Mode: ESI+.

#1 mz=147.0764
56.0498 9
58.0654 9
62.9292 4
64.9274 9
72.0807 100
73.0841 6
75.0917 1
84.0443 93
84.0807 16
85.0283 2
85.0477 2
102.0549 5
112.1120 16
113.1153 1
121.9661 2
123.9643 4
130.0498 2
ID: Composition C5H11N2O3+; not identified further. Likely class: Carboxylic acids and derivatives. Estimated probability 1.00. Retention 10.2 min.
Candidates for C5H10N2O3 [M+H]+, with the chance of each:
Glutamine, NC(=O)CCC(N)C(=O)O, p=0.30
2-(3-aminopropylamino)-2-oxoacetic acid, NCCCNC(=O)C(=O)O (in silico), p=0.05
other, p=0.65

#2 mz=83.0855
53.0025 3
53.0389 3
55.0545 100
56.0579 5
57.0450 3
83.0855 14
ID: Composition C6H11+; not identified further. Estimated probability 0.99. Retention 10.1 min.

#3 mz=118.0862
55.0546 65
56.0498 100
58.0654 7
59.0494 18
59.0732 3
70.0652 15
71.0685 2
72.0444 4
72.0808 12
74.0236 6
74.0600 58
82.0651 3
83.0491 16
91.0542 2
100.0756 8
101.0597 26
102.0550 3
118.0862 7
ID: Losses: H3N (ammonia) to 101.0597. C5H11NO2, [M+H]+: 5-aminopentanoate or an isomer (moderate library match). NCCCCC(=O)O. (Organic acids and derivatives / Carboxylic acids and derivatives). Retention 10.6 min.

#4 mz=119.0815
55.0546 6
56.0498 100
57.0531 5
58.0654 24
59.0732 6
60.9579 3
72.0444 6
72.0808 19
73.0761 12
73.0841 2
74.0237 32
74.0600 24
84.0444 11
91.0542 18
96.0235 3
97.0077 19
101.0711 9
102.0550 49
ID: Fragment formulas: 102.0550 C4H8NO2+, 74.0237 C2H4NO2+, 56.0498 C3H6N+. C4H11N2O2+; most likely C4H10N2O2 as [M+H]+. No structure assigned. Likely class: Carboxylic acids and derivatives. Estimated probability 0.86. Retention 12.5 min.
Candidates, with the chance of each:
2,4-Diaminobutyric acid, NCCC(N)C(=O)O as [M+H]+, p=0.41
Homoserine lactone, NC1CCOC1=O as [M+NH4]+, p=0.11
other, p=0.48

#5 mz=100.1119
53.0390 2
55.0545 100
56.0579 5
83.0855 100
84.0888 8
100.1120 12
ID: Fragment formulas: 83.0855 C6H11+, 55.0545 C4H7+. Composition C6H14N+; not identified further. Estimated probability 1.00. Retention 10.0 min.

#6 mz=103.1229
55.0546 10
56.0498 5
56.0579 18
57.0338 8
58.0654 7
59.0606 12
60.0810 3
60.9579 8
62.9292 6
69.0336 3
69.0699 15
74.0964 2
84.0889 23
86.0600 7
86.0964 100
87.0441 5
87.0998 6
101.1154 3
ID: C5H15N2+; most likely C5H14N2 as [M+H]+. No structure assigned. Likely class: Organonitrogen compounds. Estimated probability 0.95. Retention 11.0 min.
Candidates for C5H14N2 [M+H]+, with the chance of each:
Cadaverine, NCCCCCN, p=0.24
other, p=0.76

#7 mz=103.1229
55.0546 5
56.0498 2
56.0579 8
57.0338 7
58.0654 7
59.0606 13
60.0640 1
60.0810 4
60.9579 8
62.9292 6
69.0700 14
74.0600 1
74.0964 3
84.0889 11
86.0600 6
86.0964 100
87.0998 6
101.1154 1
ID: Assigned ions: 86.0964 C5H12N+, 59.0606 C2H7N2+, 58.0654 C3H8N+. C5H15N2+; most likely C5H14N2 as [M+H]+. No structure assigned. Likely class: Organonitrogen compounds. Estimated probability 0.95. Retention 11.4 min.
Candidates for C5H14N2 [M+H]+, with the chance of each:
Cadaverine, NCCCCCN, p=0.24
other, p=0.76

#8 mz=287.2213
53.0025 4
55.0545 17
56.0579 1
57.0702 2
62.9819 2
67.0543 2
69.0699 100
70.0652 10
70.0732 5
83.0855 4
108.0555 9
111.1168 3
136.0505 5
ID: Peaks explained: 69.0699 C5H9+, 55.0545 C4H7+. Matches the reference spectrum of 2,2,4-Trimethyl-1,3-pentadienol diisobutyrate. Formula C16H30O4, ion [M+H]+, structure CC(C)C(=O)OCC(C)(C)C(OC(=O)C(C)C)C(C)C. Belongs to Organic acids and derivatives > Carboxylic acids and derivatives. Retention 10.1 min.

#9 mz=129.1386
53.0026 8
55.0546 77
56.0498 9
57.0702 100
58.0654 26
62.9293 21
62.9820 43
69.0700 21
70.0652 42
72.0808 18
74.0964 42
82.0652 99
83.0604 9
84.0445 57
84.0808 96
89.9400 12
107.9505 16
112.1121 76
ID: Fragments: 112.1121 C7H14N+, 84.0808 C5H10N+, 74.0964 C4H12N+, 70.0652 C4H8N+, 57.0702 C4H9+, 55.0546 C4H7+. Composition C7H17N2+; not identified further. Estimated probability 0.96. Retention 11.7 min.

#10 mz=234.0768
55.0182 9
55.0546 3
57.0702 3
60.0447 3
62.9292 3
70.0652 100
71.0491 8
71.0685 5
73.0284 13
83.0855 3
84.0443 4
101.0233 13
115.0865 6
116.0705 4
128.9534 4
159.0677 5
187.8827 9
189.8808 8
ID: Composition C7H17NNaO4S+; not identified further. Another ion of the same compound would help confirm this. Estimated probability 0.97. Retention 10.1 min.

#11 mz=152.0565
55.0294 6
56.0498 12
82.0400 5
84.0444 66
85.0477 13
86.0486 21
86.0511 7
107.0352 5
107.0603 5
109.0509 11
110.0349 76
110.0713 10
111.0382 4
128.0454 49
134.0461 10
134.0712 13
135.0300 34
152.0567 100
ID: Composition C5H6N5O+; not identified further. Estimated probability 1.00. Retention 9.8 min.

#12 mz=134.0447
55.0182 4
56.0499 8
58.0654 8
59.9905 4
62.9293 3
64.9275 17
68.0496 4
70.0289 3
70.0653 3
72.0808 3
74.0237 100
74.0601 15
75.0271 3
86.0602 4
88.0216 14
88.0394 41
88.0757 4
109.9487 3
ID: Fragment formulas: 88.0394 C3H6NO2+, 74.0237 C2H4NO2+, 56.0499 C3H6N+. C4H7NO4, seen as [M+H]+; assigned to Aspartic acid, NC(CC(=O)O)C(=O)O. Estimated probability 0.94. Retention 10.0 min.
Candidates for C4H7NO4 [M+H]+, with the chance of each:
Aspartic acid, NC(CC(=O)O)C(=O)O, p=0.94
other, p=0.06

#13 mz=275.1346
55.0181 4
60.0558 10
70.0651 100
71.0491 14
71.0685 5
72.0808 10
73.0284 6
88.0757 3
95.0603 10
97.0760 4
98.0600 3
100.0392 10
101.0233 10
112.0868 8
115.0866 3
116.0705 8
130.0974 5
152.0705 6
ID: Peaks explained: 101.0233 C4H5O3+, 100.0392 C4H6NO2+, 71.0491 C4H7O+, 70.0651 C4H8N+. C10H19N4O5+; most likely C10H18N4O5 as [M+H]+. No structure assigned. Likely class: Carboxylic acids and derivatives. Estimated probability 0.99. Retention 10.2 min.

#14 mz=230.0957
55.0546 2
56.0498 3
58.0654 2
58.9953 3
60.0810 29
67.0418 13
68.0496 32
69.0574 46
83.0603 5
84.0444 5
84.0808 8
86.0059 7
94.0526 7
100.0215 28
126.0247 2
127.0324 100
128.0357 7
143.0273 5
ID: Characteristic ions: 60.0810 protonated trimethylamine. [M+H]+ of Ergothioneine (C9H15N3O2S); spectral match. C[N+](C)(C)C(Cc1c[nH]c(=S)[nH]1)C(=O)[O-]. (Organic acids and derivatives > Carboxylic acids and derivatives). Retention 11.0 min.

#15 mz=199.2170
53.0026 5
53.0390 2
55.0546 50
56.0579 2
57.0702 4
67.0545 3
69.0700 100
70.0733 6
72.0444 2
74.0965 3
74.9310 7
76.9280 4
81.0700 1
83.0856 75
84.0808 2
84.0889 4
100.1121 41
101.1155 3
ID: Fragments: 100.1121 C6H14N+, 83.0856 C6H11+, 69.0700 C5H9+, 55.0546 C4H7+. Composition C12H27N2+; not identified further. Likely class: Organonitrogen compounds. Estimated probability 1.00. Retention 9.7 min.
Candidates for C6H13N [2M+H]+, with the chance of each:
Cyclohexylamine, NC1CCCCC1, p=0.26
other, p=0.74

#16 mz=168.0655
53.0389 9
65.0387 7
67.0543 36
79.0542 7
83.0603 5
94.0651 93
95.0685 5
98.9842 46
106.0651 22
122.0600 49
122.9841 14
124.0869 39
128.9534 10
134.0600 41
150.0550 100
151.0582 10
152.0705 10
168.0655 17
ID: Main product ions: 150.0550 C8H8NO2+, 122.0600 C7H8NO+, 94.0651 C6H8N+. Composition C8H10NO3+; not identified further. Estimated probability 1.00. Retention 11.0 min.

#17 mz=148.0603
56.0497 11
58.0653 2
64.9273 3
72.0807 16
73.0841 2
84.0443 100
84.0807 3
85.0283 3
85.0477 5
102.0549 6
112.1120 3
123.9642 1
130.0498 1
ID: C5H9NO4, seen as [M+H]+; assigned to glutamic acid, NC(CCC(=O)O)C(=O)O. Likely class: Carboxylic acids and derivatives. Estimated probability 0.91. Retention 10.1 min.
Candidates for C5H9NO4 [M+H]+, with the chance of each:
glutamic acid, NC(CCC(=O)O)C(=O)O, p=0.91
other, p=0.09

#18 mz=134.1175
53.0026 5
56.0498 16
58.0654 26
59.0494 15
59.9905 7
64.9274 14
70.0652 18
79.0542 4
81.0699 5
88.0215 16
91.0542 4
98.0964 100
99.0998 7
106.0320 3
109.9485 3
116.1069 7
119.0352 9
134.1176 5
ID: Assigned ions: 98.0964 C6H12N+, 58.0654 C3H8N+. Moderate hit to Diisopropanolamine, CC(O)CNCC(C)O; C6H15NO2 as [M+H]+. The formula is firmer than the structure. Retention 12.2 min.

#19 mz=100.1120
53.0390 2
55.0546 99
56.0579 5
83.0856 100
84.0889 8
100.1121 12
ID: Main product ions: 83.0856 C6H11+, 55.0546 C4H7+. Composition C6H14N+; not identified further. Estimated probability 1.00. Retention 9.6 min.

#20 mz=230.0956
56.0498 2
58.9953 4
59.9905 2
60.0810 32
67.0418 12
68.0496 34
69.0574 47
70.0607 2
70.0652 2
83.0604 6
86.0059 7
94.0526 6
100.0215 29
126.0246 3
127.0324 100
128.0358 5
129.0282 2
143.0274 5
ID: Diagnostic: 60.0810 protonated trimethylamine. [M+H]+, C9H15N3O2S, C[N+](C)(C)C(Cc1c[nH]c(=S)[nH]1)C(=O)[O-], Ergothioneine [level 2]. Class: Organic acids and derivatives / Carboxylic acids and derivatives. Retention 10.4 min.

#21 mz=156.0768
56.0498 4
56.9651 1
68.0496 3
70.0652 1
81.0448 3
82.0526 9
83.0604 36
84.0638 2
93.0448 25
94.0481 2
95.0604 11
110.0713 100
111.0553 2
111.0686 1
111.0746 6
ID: histidine, C6H9N3O2, [M+H]+, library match (level 2). SMILES C(=O)(O)C(N)Cc1c[nH]cn1. Class: Organic acids and derivatives / Carboxylic acids and derivatives. Retention 10.8 min.

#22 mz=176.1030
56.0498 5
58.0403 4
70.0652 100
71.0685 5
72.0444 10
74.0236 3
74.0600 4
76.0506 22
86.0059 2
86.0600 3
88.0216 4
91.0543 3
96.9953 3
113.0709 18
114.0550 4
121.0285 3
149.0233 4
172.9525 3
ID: Fragment formulas: 113.0709 C5H9N2O+, 70.0652 C4H8N+. C6H13N3O3, [M+H]+: Citrulline or an isomer (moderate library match). NC(=O)NCCCC(N)C(=O)O. (Carboxylic acids and derivatives). Retention 11.0 min.

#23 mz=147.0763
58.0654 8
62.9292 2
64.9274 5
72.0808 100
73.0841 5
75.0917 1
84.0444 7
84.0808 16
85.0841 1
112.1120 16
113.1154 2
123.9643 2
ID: Peaks explained: 84.0444 C4H6NO+, 72.0808 C4H10N+, 58.0654 C3H8N+. Composition C5H11N2O3+; not identified further. Likely class: Carboxylic acids and derivatives. Estimated probability 1.00. Retention 11.2 min.
Candidates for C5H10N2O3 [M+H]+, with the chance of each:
Glutamine, NC(=O)CCC(N)C(=O)O, p=0.30
2-(3-aminopropylamino)-2-oxoacetic acid, NCCCNC(=O)C(=O)O (in silico), p=0.05
other, p=0.65

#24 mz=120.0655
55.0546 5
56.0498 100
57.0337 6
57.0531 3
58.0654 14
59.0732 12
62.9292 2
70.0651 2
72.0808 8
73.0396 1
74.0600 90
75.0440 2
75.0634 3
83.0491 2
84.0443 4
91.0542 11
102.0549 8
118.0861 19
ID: Peaks explained: 74.0600 C3H8NO+, 58.0654 C3H8N+, 56.0498 C3H6N+. C4H10NO3+; most likely C4H9NO3 as [M+H]+. No structure assigned. Likely class: Carboxylic acids and derivatives. Estimated probability 0.96. Retention 10.1 min.
Candidates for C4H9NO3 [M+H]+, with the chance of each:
threonine, CC(O)C(N)C(=O)O, p=0.12
other, p=0.88

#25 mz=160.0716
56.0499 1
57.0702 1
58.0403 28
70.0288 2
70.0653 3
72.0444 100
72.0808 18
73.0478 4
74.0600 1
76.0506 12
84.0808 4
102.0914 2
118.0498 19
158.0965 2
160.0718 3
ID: Fragments: 118.0498 C4H8NO3+, 72.0808 C4H10N+, 72.0444 C3H6NO+. Composition C5H10N3O3+; not identified further. Estimated probability 0.95. Retention 11.3 min.

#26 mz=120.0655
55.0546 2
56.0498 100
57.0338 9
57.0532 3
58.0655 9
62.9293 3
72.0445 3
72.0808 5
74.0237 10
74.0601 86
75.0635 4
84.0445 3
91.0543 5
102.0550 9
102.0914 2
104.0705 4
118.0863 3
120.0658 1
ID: Fragments: 102.0550 C4H8NO2+, 74.0601 C3H8NO+, 74.0237 C2H4NO2+, 58.0655 C3H8N+, 57.0338 C3H5O+, 56.0498 C3H6N+. C4H10NO3+; most likely C4H9NO3 as [M+H]+. No structure assigned. Likely class: Carboxylic acids and derivatives. Estimated probability 0.97. Retention 11.2 min.

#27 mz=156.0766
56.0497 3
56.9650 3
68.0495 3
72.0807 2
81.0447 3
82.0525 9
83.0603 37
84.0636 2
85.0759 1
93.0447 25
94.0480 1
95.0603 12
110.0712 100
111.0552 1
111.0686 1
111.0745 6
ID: Losses: CH2O2 (formic acid (or H2O + CO)) to 110.0712. Diagnostic: 110.0712 histidine immonium. Level 2: histidine | C6H9N3O2 | [M+H]+ | NC(Cc1c[nH]cn1)C(=O)O. Class: Organic acids and derivatives / Carboxylic acids and derivatives. Retention 10.1 min.

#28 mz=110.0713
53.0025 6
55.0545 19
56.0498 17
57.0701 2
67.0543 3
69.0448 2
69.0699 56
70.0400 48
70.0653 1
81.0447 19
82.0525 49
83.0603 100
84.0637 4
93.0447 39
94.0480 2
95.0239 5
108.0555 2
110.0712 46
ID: Main product ions: 93.0447 C5H5N2+, 83.0603 C4H7N2+, 81.0447 C4H5N2+, 56.0498 C3H6N+, 55.0545 C4H7+. C5H8N3+; most likely C5H7N3 as [M+H]+. No structure assigned. Estimated probability 0.94. Retention 10.2 min.

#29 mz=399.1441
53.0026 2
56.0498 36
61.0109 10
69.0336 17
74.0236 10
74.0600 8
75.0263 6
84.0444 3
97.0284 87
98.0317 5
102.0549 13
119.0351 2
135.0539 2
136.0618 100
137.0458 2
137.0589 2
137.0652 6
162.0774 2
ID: Peaks explained: 136.0618 C5H6N5+, 102.0549 C4H8NO2+, 97.0284 C5H5O2+, 69.0336 C4H5O+, 61.0109 C2H5S+, 56.0498 C3H6N+. Level 2: S-adenosyl-L-methionine | C15H23N6O5S | [M]+ | C[S+](CCC(N)C(=O)O)CC1OC(n2cnc3c(N)ncnc32)C(O)C1O. Class: Nucleosides, nucleotides, and analogues / 5-deoxyribonucleosides. Retention 11.0 min.

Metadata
Source: Escherichia coli
Instrument: Exactive (Thermo Scientific)
Preparation in this study: Extraction with chloroform:methanol:water (1:3:1) for HILIC (ZIC-pHILIC) or 2:1 chloroform:methanol for lipids (C30 reverse phase); UltiMate 3000 RSLC coupled to Exactive Orbitrap.
Project: MetaboLights MTBLS464 - GNPS Untargeted Metabolomics To Ascertain Antibiotic Modes of Action
Keywords: Escherichia coli
